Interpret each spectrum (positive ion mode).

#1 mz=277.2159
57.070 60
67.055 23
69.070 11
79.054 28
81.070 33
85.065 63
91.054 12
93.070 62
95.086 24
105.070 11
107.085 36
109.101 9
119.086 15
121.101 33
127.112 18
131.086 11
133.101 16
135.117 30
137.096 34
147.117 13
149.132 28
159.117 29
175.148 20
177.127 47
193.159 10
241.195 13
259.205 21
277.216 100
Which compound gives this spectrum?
Ion formula C18H29O2+; adduct and structure open. Retention time: 445 s.
Annotated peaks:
m/z 57.070 C4H9+
m/z 67.055 C5H7+
m/z 69.070 C5H9+
m/z 79.054 C6H7+
m/z 81.070 C6H9+
m/z 85.065 C5H9O+
m/z 91.054 C7H7+
m/z 93.070 C7H9+
m/z 95.086 C7H11+
m/z 105.070 C8H9+
m/z 107.085 C8H11+
m/z 109.101 C8H13+
m/z 119.086 C9H11+
m/z 121.101 C9H13+
m/z 127.112 C8H15O+
m/z 131.086 C10H11+
m/z 133.101 C10H13+
m/z 135.117 C10H15+
m/z 137.096 C9H13O+
m/z 147.117 C11H15+
m/z 149.132 C11H17+
m/z 159.117 C12H15+
m/z 175.148 C13H19+
m/z 177.127 C12H17O+
m/z 193.159 C13H21O+
m/z 241.195 C18H25+
m/z 259.205 C18H27O+
m/z 277.216 C18H29O2+ (precursor)

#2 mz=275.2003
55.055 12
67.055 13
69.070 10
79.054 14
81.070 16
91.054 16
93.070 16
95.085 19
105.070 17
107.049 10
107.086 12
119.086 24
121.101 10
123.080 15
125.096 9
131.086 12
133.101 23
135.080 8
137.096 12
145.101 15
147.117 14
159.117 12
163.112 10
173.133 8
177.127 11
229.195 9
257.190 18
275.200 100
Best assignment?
Ion formula C18H27O2+; adduct and structure open. Retention time: 441 s.
Annotated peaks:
m/z 55.055 C4H7+
m/z 67.055 C5H7+
m/z 69.070 C5H9+
m/z 79.054 C6H7+
m/z 81.070 C6H9+
m/z 91.054 C7H7+
m/z 93.070 C7H9+
m/z 95.085 C7H11+
m/z 105.070 C8H9+
m/z 107.049 C7H7O+
m/z 107.086 C8H11+
m/z 119.086 C9H11+
m/z 121.101 C9H13+
m/z 123.080 C8H11O+
m/z 125.096 C8H13O+
m/z 131.086 C10H11+
m/z 133.101 C10H13+
m/z 135.080 C9H11O+
m/z 137.096 C9H13O+
m/z 145.101 C11H13+
m/z 147.117 C11H15+
m/z 159.117 C12H15+
m/z 163.112 C11H15O+
m/z 173.133 C13H17+
m/z 177.127 C12H17O+
m/z 229.195 C17H25+
m/z 257.190 C18H25O+
m/z 275.200 C18H27O2+ (precursor)

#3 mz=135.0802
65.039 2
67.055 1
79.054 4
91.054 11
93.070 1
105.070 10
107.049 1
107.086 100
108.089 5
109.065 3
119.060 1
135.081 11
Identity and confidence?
Ion formula C9H11O+; adduct and structure open. Likely class: Benzene and substituted derivatives. Retention time: 334 s.
Annotated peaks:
m/z 79.054 C6H7+
m/z 91.054 C7H7+
m/z 105.070 C8H9+
m/z 107.086 C8H11+
m/z 135.081 C9H11O+ (precursor)

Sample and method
Organism or sample type: Mus musculus
Instrument: Q Exactive
Study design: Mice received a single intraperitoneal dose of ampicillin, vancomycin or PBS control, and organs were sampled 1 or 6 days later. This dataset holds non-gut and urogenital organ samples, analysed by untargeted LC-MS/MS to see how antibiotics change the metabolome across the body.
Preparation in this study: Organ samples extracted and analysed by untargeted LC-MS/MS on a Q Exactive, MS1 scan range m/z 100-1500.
Material: heart
Sex: female
Title: ABX 3D Mouse Plates 22-28
MassIVE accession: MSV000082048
